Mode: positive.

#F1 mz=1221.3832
303.086 100 (C16H15O6+), 611.198 68, 449.147 56 (C15H29O15+), 609.182 31, 301.071 28 (C16H13O6+), 465.139 22,
612.199 22, 610.184 17, 304.090 14, 450.151 13, 463.129 12, 466.148 11,
431.134 10 (C22H23O9+), 345.097 9 (C18H17O7+)
Assignment: Ion formula C56H69O30+; adduct and structure open. Class: Flavonoids. (p = 1.00). Observed at 2.6 min.

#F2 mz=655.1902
347.077 100 (C17H15O8+), 332.050 21, 348.079 20, 85.028 10 (C4H5O2+), 509.131 9 (C23H25O13+), 349.081 5,
333.050 5, 457.084 4 (C15H21O16+), 129.053 4, 317.026 4, 289.038 4, 511.136 3,
635.171 3, 300.024 3
Assignment: Ion formula C29H35O17+; adduct and structure open. (p = 1.00). Observed at 2.7 min.

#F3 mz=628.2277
303.089 100 (C9H19O11+), 476.115 73, 153.018 38 (C7H5O4+), 177.055 28 (C10H9O3+), 395.067 23, 465.144 21,
377.060 20, 304.089 19 (C8H18NO11+), 449.146 17, 305.086 14 (C12H17O9+), 331.099 12 (C14H19O9+), 129.055 10 (C6H9O3+),
378.058 10, 269.031 9
Assignment: Ion formula C28H38NO15+; adduct and structure open. (p = 1.00). Observed at 2.8 min.

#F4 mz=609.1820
303.085 100 (C16H15O6+), 301.069 46 (C16H13O6+), 153.017 32 (C7H5O4+), 177.055 21 (C10H9O3+), 207.064 15 (C11H11O4+), 607.171 13,
127.037 12, 304.091 12, 411.113 11 (C15H23O13+), 258.053 8, 447.137 8, 573.173 7,
171.030 6 (C7H7O5+), 302.081 6
Assignment: Ion formula C28H33O15+; adduct and structure open. (p = 0.97). Observed at 3.3 min.

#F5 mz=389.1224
389.123 100 (precursor), 359.075 30 (C18H15O8+ (C2H6 lost)), 374.100 8, 360.080 6, 341.066 4 (C18H13O7+ (C2H8O lost)), 316.057 4,
169.013 3 (C7H5O5+), 197.007 3 (C8H5O6+), 343.044 2, 375.106 2, 177.054 2, 376.115 1,
356.094 1, 387.128 1
Assignment: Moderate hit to 5-Demethylnobiletin, COc1ccc(-c2cc(=O)c3c(O)c(OC)c(OC)c(OC)c3o2)cc1OC; C20H20O8 as [M+H]+. The formula is firmer than the structure. Ambiguous: 3'-Demethylnobiletin (COc1ccc(-c2cc(=O)c3c(OC)c(OC)c(OC)c(OC)c3o2)cc1O) fits too. Observed at 4.4 min.

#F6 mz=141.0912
141.090 100 (precursor), 109.065 63 (C7H9O+ (CH4O lost)), 81.073 27, 128.080 11, 79.041 11, 100.939 10,
123.080 10 (C8H11O+ (H2O lost))
Assignment: Ion C8H13O2+, likely [M+H]+ of C8H12O2; structure open. (p = 0.91). Observed at 4.5 min.
Chance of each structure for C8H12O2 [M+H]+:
17% 2-methoxy-3,4-dimethyl-4H-pyran, COC1=C(C)C(C)C=CO1
9% 2-(methoxymethyl)-4-methyl-4H-pyran, COCC1=CC(C)C=CO1
8% 6-methoxybicyclo[3.2.0]heptan-3-one, COC1CC2CC(=O)CC21
4% 2-methoxy-3,5-dimethylcyclopent-2-en-1-one, COC1=C(C)CC(C)C1=O
3% 2-methoxy-3,4-dimethylcyclopent-2-en-1-one, COC1=C(C)C(C)CC1=O
59% other

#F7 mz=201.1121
141.091 100 (C8H13O2+ (C2H4O2 lost)), 169.085 73 (C9H13O3+ (CH4O lost)), 187.095 44 (C9H15O4+ (CH2 lost)), 109.066 41 (C7H9O+ (C3H8O3 lost)), 201.114 14 (precursor), 187.074 8,
81.071 5, 155.070 5 (C8H11O3+ (C2H6O lost)), 126.038 5, 170.094 5, 113.066 5, 142.096 5,
127.076 4 (C7H11O2+ (C3H6O2 lost)), 169.021 4
Assignment: Ion C10H17O4+, likely [M+H]+ of C10H16O4; structure open. (p = 0.96). Observed at 4.6 min.
Chance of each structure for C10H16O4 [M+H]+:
21% dimethyl cyclohexanedicarboxylate, COC(=O)C1CCC(C(=O)OC)CC1
8% dimethyl cyclohexane-1,1-dicarboxylate, COC(=O)C1(C(=O)OC)CCCCC1
4% dimethyl (1R,2R)-cyclohexane-1,2-dicarboxylate, COC(=O)C1CCCCC1C(=O)OC
4% dimethyl 3-methylcyclopentane-1,1-dicarboxylate, COC(=O)C1(C(=O)OC)CCC(C)C1
63% other

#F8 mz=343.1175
343.117 100 (precursor), 313.070 24 (C17H13O6+ (C2H6 lost)), 330.073 5, 284.069 5, 314.074 5, 312.063 4,
285.073 3 (C16H13O5+ (C3H6O lost)), 328.093 3, 269.045 1, 327.089 1, 181.014 1 (C8H5O5+), 153.017 1 (C7H5O4+),
135.046 1, 315.052 1
Assignment: Formula C19H18O6, ion [M+H]+. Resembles 6-Demethoxytangeretin (c1(=O)cc(-c2ccc(OC)cc2)oc2c(OC)c(OC)cc(OC)c12) but not peak for peak; possibly an isomer. Observed at 4.9 min.

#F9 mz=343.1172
343.117 100 (precursor), 313.070 39 (C17H13O6+ (C2H6 lost)), 327.085 10 (C18H15O6+ (CH4 lost)), 328.092 10, 282.086 9, 285.076 9 (C16H13O5+ (C3H6O lost)),
297.075 9 (C17H13O5+ (C2H6O lost)), 299.091 9 (C17H15O5+ (C2H4O lost)), 281.081 7 (C17H13O4+ (C2H6O2 lost)), 314.073 6, 310.084 5, 309.075 5 (C18H13O5+ (CH6O lost)),
311.080 3, 153.016 3 (C7H5O4+)
Assignment: Scutellarein tetramethyl ether, C19H18O6, [M+H]+, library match (level 2). SMILES COc1ccc(-c2cc(=O)c3c(OC)c(OC)c(OC)cc3o2)cc1. Observed at 5.3 min.

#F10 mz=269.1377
163.075 100 (C10H11O2+), 195.102 70 (C11H15O3+ (C3H6O2 lost)), 107.086 62 (C8H11+), 209.116 59 (C12H17O3+ (C2H4O2 lost)), 181.121 56 (C11H17O2+ (C3H4O3 lost)), 135.078 51,
241.144 31 (C13H21O4+ (CO lost)), 117.071 29 (C9H9+), 164.078 22, 182.123 20, 269.136 15 (precursor), 108.089 13,
252.046 11, 189.030 11
Assignment: Ion formula C14H21O5+; adduct and structure open. (p = 1.00). Observed at 5.7 min.

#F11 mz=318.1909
269.138 100 (C14H21O5+ (CH7NO lost)), 241.143 55 (C13H21O4+ (C2H7NO2 lost)), 163.074 51 (C10H11O2+), 181.124 29, 209.116 27 (C12H17O3+), 135.079 21 (C9H11O+),
195.098 16, 107.088 16, 270.141 14, 301.163 8 (C15H25O6+ (NH3 lost)), 164.077 7, 167.108 7,
255.127 6, 139.108 6
Assignment: Ion C15H28NO6+, likely [M+NH4]+ of C15H24O6; structure open. (p = 0.93). Observed at 5.7 min.

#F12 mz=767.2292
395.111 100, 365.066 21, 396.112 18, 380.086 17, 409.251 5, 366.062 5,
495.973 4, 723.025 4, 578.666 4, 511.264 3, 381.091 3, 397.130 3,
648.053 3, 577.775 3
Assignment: Ion formula C40H40NaO14+; adduct and structure open. (p = 1.00). Observed at 5.7 min.

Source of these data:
Organism or sample type: Citrus sinensis
Acquired on: maXis 4G
Run details: extract: ethanol (100%); material: leaf
Project: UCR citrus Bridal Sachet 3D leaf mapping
